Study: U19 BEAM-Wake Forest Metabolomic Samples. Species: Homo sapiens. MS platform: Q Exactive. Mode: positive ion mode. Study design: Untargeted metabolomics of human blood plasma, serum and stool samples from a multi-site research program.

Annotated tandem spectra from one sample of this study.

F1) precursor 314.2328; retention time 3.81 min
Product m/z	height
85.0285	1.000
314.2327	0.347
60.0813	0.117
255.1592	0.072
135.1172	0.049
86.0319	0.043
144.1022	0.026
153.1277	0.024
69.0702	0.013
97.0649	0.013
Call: C17H32NO4, seen as [M]+: CAR 10:1.
Peak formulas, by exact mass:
  60.0813 = C3H10N+
  85.0285 = C4H5O2+
  135.1172 = C10H15+ (C7H17NO4 lost)
  153.1277 = C10H17O+ (C7H15NO3 lost)
  255.1592 = C14H23O4+ (C3H9N lost)
  314.2327 = precursor

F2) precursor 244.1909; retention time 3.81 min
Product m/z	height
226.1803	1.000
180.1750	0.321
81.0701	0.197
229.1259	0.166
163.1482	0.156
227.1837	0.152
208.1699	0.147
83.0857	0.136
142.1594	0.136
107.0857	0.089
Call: C13H26NO3+; most likely C13H25NO3 as [M+H]+. No structure assigned. Confidence 0.96.
Peak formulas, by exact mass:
  81.0701 = C6H9+ (C7H17NO3 lost)
  83.0857 = C6H11+ (C7H15NO3 lost)
  107.0857 = C8H11+ (C5H15NO3 lost)
  142.1594 = C9H20N+ (C4H6O3 lost)
  163.1482 = C12H19+ (CH7NO3 lost)
  180.1750 = C12H22N+ (CH2O2 + H2O lost)
  208.1699 = C13H22NO+ (2 H2O lost)
  226.1803 = C13H24NO2+ (H2O lost)
Structure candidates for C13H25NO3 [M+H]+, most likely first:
  0.21 13-amino-13-oxotridecanoic acid, NC(=O)CCCCCCCCCCCC(=O)O (in silico)
  0.79 not listed

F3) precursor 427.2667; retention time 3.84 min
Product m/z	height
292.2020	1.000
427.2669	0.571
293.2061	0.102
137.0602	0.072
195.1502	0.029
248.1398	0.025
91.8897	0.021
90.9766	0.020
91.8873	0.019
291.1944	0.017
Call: C21H40NaO7+; most likely C21H40O7 as [M+Na]+. No structure assigned. Class: Fatty Acyls. This ion alone may not settle the call. Confidence 0.90.
Peak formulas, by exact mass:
  137.0602 = C8H9O2+
  427.2669 = precursor

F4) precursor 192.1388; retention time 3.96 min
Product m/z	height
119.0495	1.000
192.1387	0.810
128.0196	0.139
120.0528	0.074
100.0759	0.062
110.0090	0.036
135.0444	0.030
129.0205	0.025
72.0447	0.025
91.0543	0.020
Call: The ion is C12H18NO+. Confidence 1.00.
Peak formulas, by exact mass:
  100.0759 = C5H10NO+ (C7H8 lost)
  119.0495 = C8H7O+ (C4H11N lost)
  192.1387 = precursor

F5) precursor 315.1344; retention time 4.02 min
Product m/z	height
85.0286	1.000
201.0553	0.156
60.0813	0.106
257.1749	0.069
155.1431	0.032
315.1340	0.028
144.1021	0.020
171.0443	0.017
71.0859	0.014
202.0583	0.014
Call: The ion is C17H19N2O4+. Confidence 0.98.
Peak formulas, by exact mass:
  60.0813 = C3H10N+
  85.0286 = C4H5O2+
  201.0553 = C12H9O3+ (C5H10N2O lost)
  315.1340 = precursor

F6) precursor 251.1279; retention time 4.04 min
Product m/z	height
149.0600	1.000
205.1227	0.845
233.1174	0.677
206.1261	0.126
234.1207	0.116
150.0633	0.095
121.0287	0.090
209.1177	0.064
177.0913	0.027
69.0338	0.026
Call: The ion is C14H19O4+. Confidence 1.00.
Peak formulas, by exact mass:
  121.0287 = C7H5O2+ (C7H14O2 lost)
  149.0600 = C9H9O2+ (C5H10O2 lost)
  205.1227 = C13H17O2+ (CH2O2 lost)
  209.1177 = C12H17O3+ (C2H2O lost)
  233.1174 = C14H17O3+ (H2O lost)

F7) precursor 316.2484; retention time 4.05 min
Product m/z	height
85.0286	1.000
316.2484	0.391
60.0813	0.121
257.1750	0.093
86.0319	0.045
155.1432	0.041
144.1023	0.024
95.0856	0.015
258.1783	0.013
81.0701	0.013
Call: C17H33NO4, seen as [M+H]+: CAR 10:0. The spectrum gives chain length, not branching or attachment site.
Peak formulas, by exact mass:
  60.0813 = C3H10N+
  81.0701 = C6H9+
  85.0286 = C4H5O2+
  95.0856 = C7H11+
  144.1023 = C7H14NO2+ (C10H20O2 lost)
  155.1432 = C10H19O+ (C7H15NO3 lost)
  257.1750 = C14H25O4+ (C3H9N lost)
  316.2484 = precursor

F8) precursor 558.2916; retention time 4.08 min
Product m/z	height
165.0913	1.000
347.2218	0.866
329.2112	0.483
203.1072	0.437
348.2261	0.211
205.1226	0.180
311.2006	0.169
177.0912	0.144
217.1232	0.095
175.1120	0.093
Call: C27H44NO11+; most likely C27H40O11 as [M+NH4]+. No structure assigned. Confidence 0.96.
Peak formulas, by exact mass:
  165.0913 = C10H13O2+
  175.1120 = C12H15O+
  177.0912 = C11H13O2+
  203.1072 = C13H15O2+
  205.1226 = C13H17O2+
  217.1232 = C14H17O2+
  329.2112 = C21H29O3+
  347.2218 = C21H31O4+

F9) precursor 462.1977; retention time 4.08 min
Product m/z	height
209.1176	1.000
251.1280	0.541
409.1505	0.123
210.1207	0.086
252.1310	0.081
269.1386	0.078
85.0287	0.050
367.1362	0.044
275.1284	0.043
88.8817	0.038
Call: C20H32NO11+; most likely C20H28O11 as [M+NH4]+. No structure assigned. Confidence 0.95.
Peak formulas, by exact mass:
  85.0287 = C4H5O2+
  209.1176 = C12H17O3+
  251.1280 = C14H19O4+
  269.1386 = C14H21O5+ (C6H11NO6 lost)
  409.1505 = C20H25O9+ (2 H2O + NH3 lost)

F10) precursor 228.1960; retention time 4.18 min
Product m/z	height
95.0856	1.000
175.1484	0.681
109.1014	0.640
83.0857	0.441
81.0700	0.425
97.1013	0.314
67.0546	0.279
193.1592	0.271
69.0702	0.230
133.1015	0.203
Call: The ion is C13H26NO2+. Class: Fatty Acyls. Confidence 1.00.
Peak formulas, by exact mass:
  67.0546 = C5H7+ (C8H19NO2 lost)
  69.0702 = C5H9+ (C8H17NO2 lost)
  81.0700 = C6H9+ (C7H17NO2 lost)
  83.0857 = C6H11+ (C7H15NO2 lost)
  95.0856 = C7H11+ (C6H15NO2 lost)
  97.1013 = C7H13+ (C6H13NO2 lost)
  109.1014 = C8H13+ (C5H13NO2 lost)
  133.1015 = C10H13+ (C3H13NO2 lost)
  175.1484 = C13H19+ (2 H2O + NH3 lost)
  193.1592 = C13H21O+ (H2O + NH3 lost)

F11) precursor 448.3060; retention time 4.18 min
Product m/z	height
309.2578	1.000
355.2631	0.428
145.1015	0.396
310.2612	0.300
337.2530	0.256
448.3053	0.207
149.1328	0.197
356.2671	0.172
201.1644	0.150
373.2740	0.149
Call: The ion is C26H42NO5+. Confidence 1.00.
Peak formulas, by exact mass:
  145.1015 = C11H13+
  149.1328 = C11H17+
  201.1644 = C15H21+
  309.2578 = C23H33+ (C3H9NO5 lost)
  337.2530 = C24H33O+ (C2H9NO4 lost)
  355.2631 = C24H35O2+ (C2H7NO3 lost)
  373.2740 = C24H37O3+ (C2H5NO2 lost)
  448.3053 = precursor

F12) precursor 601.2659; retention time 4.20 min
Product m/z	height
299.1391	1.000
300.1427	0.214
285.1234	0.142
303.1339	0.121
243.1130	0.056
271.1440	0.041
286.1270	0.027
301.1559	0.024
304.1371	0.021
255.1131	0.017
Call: The ion is C33H37N4O7+. Confidence 0.95.
Peak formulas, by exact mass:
  243.1130 = C14H15N2O2+
  271.1440 = C16H19N2O2+
  285.1234 = C16H17N2O3+
  299.1391 = C17H19N2O3+
  303.1339 = C16H19N2O4+
